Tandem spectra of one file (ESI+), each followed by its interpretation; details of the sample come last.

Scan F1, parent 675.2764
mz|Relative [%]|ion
112.0860|3|
116.0703|3|
157.0967|7|C7H13N2O2+
185.0923|13|C8H13N2O3+
217.0818|3|
227.0658|4|
235.0919|11|
245.0772|15|
314.1350|4|
332.1451|100|
333.1478|13|
344.1468|3|
675.2805|6|C27H43N6O14+ (precursor)
What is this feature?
The ion is C27H43N6O14+. Likely class: Polypeptides. Estimated probability 0.99. Observed at 2.3 min.

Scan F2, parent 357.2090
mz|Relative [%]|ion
101.0699|9|C4H9N2O+
101.1060|6|C5H13N2+
102.0538|33|C4H8NO2+
115.0856|31|C5H11N2O+
129.1015|100|C6H13N2O+
130.0490|33|C5H8NO3+
130.1048|7|
148.0600|83|C5H10NO4+
181.1335|9|C10H17N2O+
183.1493|9|C10H19N2O+
197.1282|7|C10H17N2O2+
198.1237|16|C9H16N3O2+
200.1756|5|C10H22N3O+
210.1597|7|C11H20N3O+
213.1472|12|C12H21O3+
214.1541|5|C10H20N3O2+
226.1185|86|C10H16N3O3+
227.1218|9|
227.1446|12|
228.1706|17|C11H22N3O2+
261.1445|14|C11H21N2O5+ (loss of C5H8N2)
261.1756|5|
294.1812|8|C15H24N3O3+ (loss of CH5NO2)
322.1765|6|C16H24N3O4+ (loss of H2O + NH3)
325.2236|7|
339.2025|21|C16H27N4O4+ (loss of H2O)
340.2055|4|
342.2503|12|
Which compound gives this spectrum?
Likely formula C16H28N4O5 ([M+H]+, ion C16H29N4O5+). Estimated probability 0.91. Observed at 3.9 min.
Ranked candidates for C16H28N4O5 [M+H]+: Pro-Gln-Ile, CCC(C)C(NC(=O)C(CCC(N)=O)NC(=O)C1CCCN1)C(=O)O 0.17 | not listed 0.83

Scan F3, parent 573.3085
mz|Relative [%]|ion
98.0595|10|C5H8NO+
112.0859|12|C5H10N3+
120.0801|52|
126.0545|11|C6H8NO2+
127.0862|8|C6H11N2O+
155.0812|13|C7H11N2O2+
169.1084|9|C7H13N4O+
183.1489|9|C10H19N2O+
197.1032|10|C8H13N4O2+
211.1441|12|C11H19N2O2+
213.1236|9|
216.0974|9|
217.0816|9|
217.1333|76|C13H17N2O+
226.1188|26|
230.1135|12|
234.1085|12|
244.1292|35|
245.1288|61|
246.1319|11|
331.1608|51|
332.1643|8|
344.1812|19|
428.2141|67|
429.2168|11|
553.3334|10|
556.2868|9|C27H38N7O6+ (loss of NH3)
573.3132|100|C27H41N8O6+ (precursor)
What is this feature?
Likely formula C27H40N8O6 ([M+H]+, ion C27H41N8O6+). Likely class: Polypeptides. Estimated probability 0.93. Observed at 4.2 min.

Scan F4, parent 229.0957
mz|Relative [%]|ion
104.0489|18|C7H6N+
106.0637|6|C7H8N+
108.0437|10|C6H6NO+
108.0796|12|C7H10N+
110.0592|13|C6H8NO+
115.0542|6|C9H7+
116.0484|8|C8H6N+
117.0563|14|
118.0639|8|C8H8N+
122.0592|17|C7H8NO+
125.0703|77|C6H9N2O+
129.0684|7|C10H9+
136.0751|100|C8H10NO+ (loss of C5H3NO)
137.0785|11|
153.1017|18|
154.0861|39|
168.0808|7|C12H10N+ (loss of CH3NO2)
170.0841|23|
177.1027|17|
178.1082|7|
180.0659|10|
181.0973|35|
182.0816|35|
184.1120|18|
212.0371|6|
213.1024|99|
214.1049|13|
225.1059|11|
Identity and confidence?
Ion formula probably C13H13N2O2+. Estimated probability 0.58. Observed at 2.8 min.

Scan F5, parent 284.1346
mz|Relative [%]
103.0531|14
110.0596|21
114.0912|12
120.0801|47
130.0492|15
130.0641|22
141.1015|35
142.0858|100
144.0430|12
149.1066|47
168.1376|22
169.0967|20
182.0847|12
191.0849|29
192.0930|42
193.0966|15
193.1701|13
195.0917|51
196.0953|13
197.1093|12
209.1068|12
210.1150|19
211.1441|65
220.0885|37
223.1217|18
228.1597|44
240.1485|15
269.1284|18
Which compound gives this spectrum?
Not annotated. Observed at 4.4 min.

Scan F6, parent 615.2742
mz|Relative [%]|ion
129.1017|16|C6H13N2O+
150.0579|10|C5H12NO2S+
181.0977|4|
209.0923|10|
222.1222|4|
240.1346|12|
247.1113|100|
248.1135|11|
249.1094|3|
286.1405|4|
351.1656|9|
369.1775|16|
370.1808|3|
466.2303|3|
615.2802|38|C26H43N6O9S+ (precursor)
Best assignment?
Likely formula C26H42N6O9S ([M+H]+, ion C26H43N6O9S+). Likely class: Polypeptides. Estimated probability 0.93. Observed at 2.8 min.
Ranked candidates for C26H42N6O9S [M+H]+: CSCCC(NC(=O)C1CCCN1C(=O)C(CCC(=O)O)NC(=O)C(CCCCN)NC(=O)C1CCC(=O)N1)C(=O)O (in silico) 0.23 | not listed 0.77

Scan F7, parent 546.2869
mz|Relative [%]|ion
116.0700|25|C5H10NO2+
136.0750|15|C8H10NO+
143.1173|15|C7H15N2O+
171.1128|8|C8H15N2O2+
233.1284|100|
234.1315|13|
261.1234|85|
262.1265|11|
268.1658|13|
279.1338|19|
376.1866|58|
377.1904|12|
431.2278|4|
Best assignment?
Likely formula C27H39N5O7 ([M+H]+, ion C27H40N5O7+). Likely class: Polypeptides. Estimated probability 1.00. Observed at 4.4 min.
Ranked candidates for C27H39N5O7 [M+H]+: CC(N)C(=O)NC(C(=O)N1CCCC1C(=O)NC(Cc1ccc(O)cc1)C(=O)N1CCCC1C(=O)O)C(C)C 0.09 | CCC(C)C(NC(=O)CN)C(=O)N1CCCC1C(=O)NC(Cc1ccc(O)cc1)C(=O)N1CCCC1C(=O)O (in silico) 0.03 | not listed 0.88

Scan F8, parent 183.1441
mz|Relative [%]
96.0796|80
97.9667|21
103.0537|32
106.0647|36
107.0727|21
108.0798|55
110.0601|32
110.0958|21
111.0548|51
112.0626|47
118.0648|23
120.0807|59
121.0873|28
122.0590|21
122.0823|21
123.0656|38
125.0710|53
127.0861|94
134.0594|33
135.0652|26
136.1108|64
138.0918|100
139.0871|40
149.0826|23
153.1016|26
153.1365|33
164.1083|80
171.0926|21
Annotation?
Unknown. Observed at 3.1 min.

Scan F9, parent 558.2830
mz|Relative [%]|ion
115.0859|11|C5H11N2O+
133.0611|3|
173.1289|11|C8H17N2O2+
198.1246|14|
226.1185|55|C10H16N3O3+
227.0670|4|
227.1230|5|
243.1093|11|
244.0931|9|
261.1196|14|
298.1165|8|C16H16N3O3+
341.1451|15|C14H21N4O6+
358.1720|100|C14H24N5O6+
359.1740|15|
558.2874|5|C23H40N7O9+ (precursor)
Identity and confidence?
Likely formula C23H39N7O9 ([M+H]+, ion C23H40N7O9+). Likely class: Polypeptides. Estimated probability 0.97. Observed at 2.2 min.
Ranked candidates for C23H39N7O9 [M+H]+: CC(C)CC(NC(=O)C(N)CO)C(=O)N1CCCC1C(=O)NC(CCC(N)=O)C(=O)NC(CC(N)=O)C(=O)O 0.16 | CCC(C)C(NC(=O)C(N)CO)C(=O)N1CCCC1C(=O)NC(CCC(N)=O)C(=O)NC(CC(N)=O)C(=O)O (in silico) 0.09 | not listed 0.75

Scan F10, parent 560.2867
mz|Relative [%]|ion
203.1024|21|C8H15N2O4+
217.1180|100|C9H17N2O4+
218.1212|9|
231.0974|38|C9H15N2O5+
232.1005|4|
330.2021|5|
344.1818|5|C15H26N3O6+
Which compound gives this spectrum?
Likely formula C24H41N5O10 ([M+H]+, ion C24H42N5O10+). Likely class: Polypeptides. Estimated probability 0.99. Observed at 3.9 min.
Ranked candidates for C24H41N5O10 [M+H]+: CCC(C)C(NC(=O)C(CCC(=O)O)NC(=O)C(N)C(C)O)C(=O)N1CCCC1C(=O)NC(C(=O)O)C(C)O (in silico) 0.12 | CC(C)CC(NC(=O)C(CCC(=O)O)NC(=O)C(N)C(C)O)C(=O)N1CCCC1C(=O)NC(C(=O)O)C(C)O (in silico) 0.07 | not listed 0.81

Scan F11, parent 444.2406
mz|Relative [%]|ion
130.0493|9|C5H8NO3+
147.0757|36|C5H11N2O3+
173.1281|18|C8H17N2O2+
227.1026|6|C10H15N2O4+
244.1290|100|
245.1318|10|
Identity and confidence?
Likely formula C19H33N5O7 ([M+H]+, ion C19H34N5O7+). Estimated probability 1.00. Observed at 2.7 min.
Ranked candidates for C19H33N5O7 [M+H]+: CCC(C)C(NC(=O)C(N)CO)C(=O)N1CCCC1C(=O)NC(CCC(N)=O)C(=O)O (in silico) 0.13 | CC(C)CC(NC(=O)C(N)CO)C(=O)N1CCCC1C(=O)NC(CCC(N)=O)C(=O)O (in silico) 0.06 | not listed 0.81

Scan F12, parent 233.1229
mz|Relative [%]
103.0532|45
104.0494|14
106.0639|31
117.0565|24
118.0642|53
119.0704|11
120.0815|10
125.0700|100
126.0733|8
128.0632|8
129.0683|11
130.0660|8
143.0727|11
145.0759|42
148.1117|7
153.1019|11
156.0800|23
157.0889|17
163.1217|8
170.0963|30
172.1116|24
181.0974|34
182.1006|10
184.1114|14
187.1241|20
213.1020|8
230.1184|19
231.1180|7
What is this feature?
No confident match or formula. Observed at 3.0 min.

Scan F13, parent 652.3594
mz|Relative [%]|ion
126.0542|5|C6H8NO2+
157.0972|5|C7H13N2O2+
181.0968|6|C9H13N2O2+
183.1483|3|
195.1134|4|
198.1237|4|
208.1083|18|
209.0917|7|C10H13N2O3+
211.1443|6|C11H19N2O2+
217.1181|33|
218.1212|4|
226.1183|7|C10H16N3O3+
276.1707|5|
296.1606|4|
307.1804|14|C20H23N2O+
314.1709|100|
315.1739|15|
321.1917|9|
322.1757|11|
332.1443|4|
339.2028|20|
340.2043|4|
351.1709|11|
427.2550|6|
610.2859|9|
634.3553|14|C30H48N7O8+ (loss of H2O)
635.3558|6|
652.3654|32|C30H50N7O9+ (precursor)
Annotation?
Likely formula C30H49N7O9 ([M+H]+, ion C30H50N7O9+). Likely class: Polypeptides. Estimated probability 0.94. Observed at 3.7 min.
Ranked candidates for C30H49N7O9 [M+H]+: CC(C)CC(NC(=O)C1CCCN1C(=O)C(N)CCC(N)=O)C(=O)N1CCCC1C(=O)N1CCCC1C(=O)NC(C(=O)O)C(C)O (in silico) 0.16 | not listed 0.84

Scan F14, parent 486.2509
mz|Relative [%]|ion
101.0700|22|C4H9N2O+
115.0857|13|C5H11N2O+
120.0799|4|
126.0532|5|C6H8NO2+
129.1017|12|C6H13N2O+
130.0484|5|C5H8NO3+
148.0605|7|
155.1175|4|C8H15N2O+
183.1485|29|C10H19N2O+
198.1237|17|C9H16N3O2+
211.1445|29|
226.1185|42|C10H16N3O3+
227.1227|5|
241.0822|14|
244.1284|9|C10H18N3O4+
258.1080|36|
259.0925|34|
261.1235|5|
276.1185|28|
277.1205|4|
318.1293|4|C12H20N3O7+
339.2039|8|
341.1836|6|
355.1622|4|
356.1447|16|
373.1715|100|
374.1733|12|
486.2557|72|C21H36N5O8+ (precursor)
Best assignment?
Likely formula C21H35N5O8 ([M+H]+, ion C21H36N5O8+). Likely class: Polypeptides. Estimated probability 0.98. Observed at 2.3 min.
Ranked candidates for C21H35N5O8 [M+H]+: CCC(C)C(N)C(=O)N1CCCC1C(=O)NC(CCC(N)=O)C(=O)NC(CCC(=O)O)C(=O)O (in silico) 0.11 | CC(C)CC(N)C(=O)N1CCCC1C(=O)NC(CCC(N)=O)C(=O)NC(CCC(=O)O)C(=O)O (in silico) 0.06 | not listed 0.83

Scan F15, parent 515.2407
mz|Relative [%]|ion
127.0858|6|C6H11N2O+
141.1015|4|C7H13N2O+
155.0810|15|C7H11N2O2+
169.0970|4|C8H13N2O2+
175.0340|9|
186.1235|22|C8H16N3O2+
205.0823|7|
214.1187|5|C9H16N3O3+
302.1347|100|
303.1378|10|
What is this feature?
Likely formula C21H34N6O9 ([M+H]+, ion C21H35N6O9+). Likely class: Carboxylic acids and derivatives. Estimated probability 1.00. Observed at 1.7 min.
Ranked candidates for C21H34N6O9 [M+H]+: CC(C)C(NC(=O)C(N)CC(N)=O)C(=O)N1CCCC1C(=O)NCC(=O)NC(CCC(=O)O)C(=O)O (in silico) 0.21 | not listed 0.79

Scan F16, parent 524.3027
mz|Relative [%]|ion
110.0704|7|C5H8N3+
126.0541|5|C6H8NO2+
183.1491|13|C10H19N2O+
195.1125|4|
211.1435|11|C11H19N2O2+
213.1233|3|
217.1181|43|C9H17N2O4+
218.1213|4|
307.1803|5|
314.1710|100|
315.1736|14|
351.1701|74|
352.1730|14|
397.1755|7|
482.2272|3|
524.3065|6|C25H42N5O7+ (precursor)
Which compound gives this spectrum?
Likely formula C25H41N5O7 ([M+H]+, ion C25H42N5O7+). Likely class: Polypeptides. Estimated probability 0.93. Observed at 3.8 min.
Ranked candidates for C25H41N5O7 [M+H]+: CCC(C)C(NC(=O)C1CCCN1)C(=O)N1CCCC1C(=O)N1CCCC1C(=O)NC(C(=O)O)C(C)O (in silico) 0.16 | CC(C)CC(NC(=O)C1CCCN1)C(=O)N1CCCC1C(=O)N1CCCC1C(=O)NC(C(=O)O)C(C)O (in silico) 0.08 | not listed 0.76

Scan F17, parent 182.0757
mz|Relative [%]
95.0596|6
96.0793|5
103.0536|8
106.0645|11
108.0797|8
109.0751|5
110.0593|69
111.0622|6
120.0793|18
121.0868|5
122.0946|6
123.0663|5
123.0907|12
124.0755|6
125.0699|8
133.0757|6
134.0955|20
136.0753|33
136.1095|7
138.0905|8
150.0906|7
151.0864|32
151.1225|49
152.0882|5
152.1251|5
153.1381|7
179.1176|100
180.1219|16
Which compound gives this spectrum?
Unassigned. Observed at 2.7 min.

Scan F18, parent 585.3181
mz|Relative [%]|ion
101.0700|3|
131.1172|16|C6H15N2O+
197.1283|4|C10H17N2O2+
199.1077|18|C9H15N2O3+
225.1234|4|
226.1191|7|
227.1027|31|
229.1179|11|
242.1499|14|
247.1287|6|
344.1813|100|
345.1845|14|
486.2559|4|
585.3233|12|C26H45N6O9+ (precursor)
Annotation?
Likely formula C26H44N6O9 ([M+H]+, ion C26H45N6O9+). Likely class: Carboxylic acids and derivatives. Estimated probability 0.93. Observed at 4.2 min.
Ranked candidates for C26H44N6O9 [M+H]+: CC(C)CC(N)C(=O)NC(CCC(N)=O)C(=O)N1CCCC1C(=O)NC(CCC(=O)O)C(=O)NC(C(=O)O)C(C)C (in silico) 0.11 | CCC(C)C(N)C(=O)NC(CCC(N)=O)C(=O)N1CCCC1C(=O)NC(CCC(=O)O)C(=O)NC(C(=O)O)C(C)C (in silico) 0.07 | not listed 0.82

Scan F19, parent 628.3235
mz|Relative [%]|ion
127.0856|5|C6H11N2O+
155.0811|18|C7H11N2O2+
186.1236|17|C8H16N3O2+
187.0711|6|
214.1185|5|C9H16N3O3+
230.1136|4|
243.1338|9|
256.1288|4|
261.1447|3|
284.1242|32|
285.1273|4|
302.1346|4|
318.1663|4|
397.2081|3|
415.2184|100|
416.2214|18|
628.3291|4|C27H46N7O10+ (precursor)
Which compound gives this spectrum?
Likely formula C27H45N7O10 ([M+H]+, ion C27H46N7O10+). Estimated probability 0.99. Observed at 4.3 min.
Ranked candidates for C27H45N7O10 [M+H]+: CCC(C)C(NC(=O)C(CCC(=O)O)NC(=O)CNC(=O)C1CCCN1C(=O)C(NC(=O)C(N)CC(N)=O)C(C)C)C(=O)O (in silico) 0.08 | CC(C)CC(NC(=O)C(CCC(=O)O)NC(=O)CNC(=O)C1CCCN1C(=O)C(NC(=O)C(N)CC(N)=O)C(C)C)C(=O)O (in silico) 0.03 | not listed 0.89

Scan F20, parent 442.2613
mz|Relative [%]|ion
133.0603|9|C4H9N2O3+
185.1649|10|C10H21N2O+
213.0870|12|C9H13N2O4+
230.1137|100|
231.1167|9|
Identity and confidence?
Likely formula C20H35N5O6 ([M+H]+, ion C20H36N5O6+). Estimated probability 1.00. Observed at 2.0 min.
Ranked candidates for C20H35N5O6 [M+H]+: CCC(C)C(N)C(=O)NC(C(=O)N1CCCC1C(=O)NC(CC(N)=O)C(=O)O)C(C)C (in silico) 0.10 | CC(C)CC(N)C(=O)NC(C(=O)N1CCCC1C(=O)NC(CC(N)=O)C(=O)O)C(C)C (in silico) 0.07 | not listed 0.83

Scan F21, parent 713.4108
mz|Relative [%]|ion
115.0856|9|C5H11N2O+
129.1013|13|C6H13N2O+
148.0597|8|
197.1276|3|
198.1233|14|C9H16N3O2+
214.1551|3|
226.1186|85|
227.1212|9|
261.1450|3|
284.1248|3|
339.2027|26|
340.2062|4|
371.1922|6|
389.2030|5|
469.2299|6|
486.2554|85|C21H36N5O8+
487.2584|17|
488.2600|4|
502.2490|5|C21H36N5O9+
585.3228|3|
713.4170|100|C32H57N8O10+ (precursor)
Annotation?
Likely formula C32H56N8O10 ([M+H]+, ion C32H57N8O10+). Likely class: Carboxylic acids and derivatives. Estimated probability 0.98. Observed at 3.9 min.
Ranked candidates for C32H56N8O10 [M+H]+: CC(C)CC(NC(=O)C(CCC(N)=O)NC(=O)C1CCCN1C(=O)C(NC(=O)C(N)CCCCN)C(C)C)C(=O)NC(CCC(=O)O)C(=O)O (in silico) 0.08 | CCC(C)C(NC(=O)C(CCC(N)=O)NC(=O)C1CCCN1C(=O)C(NC(=O)C(N)CCCCN)C(C)C)C(=O)NC(CCC(=O)O)C(=O)O (in silico) 0.03 | not listed 0.89

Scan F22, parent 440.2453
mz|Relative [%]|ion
98.0592|5|C5H8NO+
116.0697|20|C5H10NO2+
125.0703|7|C6H9N2O+
126.0544|4|
167.0813|19|C8H11N2O2+
171.0760|12|C7H11N2O3+
183.1492|16|C10H19N2O+
184.1077|23|C8H14N3O2+
195.0759|13|C9H11N2O3+
196.0603|26|
211.1440|20|C11H19N2O2+
212.1027|100|C9H14N3O3+
213.0871|29|C9H13N2O4+
213.1222|11|C10H17N2O3+
230.1133|26|C9H16N3O4+
308.1609|4|
310.1397|9|
325.1867|14|C15H25N4O4+
327.1661|49|
328.1688|8|
423.2227|3|
440.2498|33|C20H34N5O6+ (precursor)
What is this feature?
Likely formula C20H33N5O6 ([M+H]+, ion C20H34N5O6+). Estimated probability 0.99. Observed at 3.5 min.
Ranked candidates for C20H33N5O6 [M+H]+: CCC(C)C(N)C(=O)N1CCCC1C(=O)NC(CC(N)=O)C(=O)N1CCCC1C(=O)O (in silico) 0.07 | CC(C)CC(N)C(=O)N1CCCC1C(=O)NC(CC(N)=O)C(=O)N1CCCC1C(=O)O (in silico) 0.05 | not listed 0.88

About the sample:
Organism: Photorhabdus or Xenorhabdus
MS platform: impact
Preparation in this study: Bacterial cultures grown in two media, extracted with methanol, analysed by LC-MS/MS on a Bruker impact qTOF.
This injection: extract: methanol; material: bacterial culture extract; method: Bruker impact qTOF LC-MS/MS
Study: PhotoXeno Thai screen
Keywords: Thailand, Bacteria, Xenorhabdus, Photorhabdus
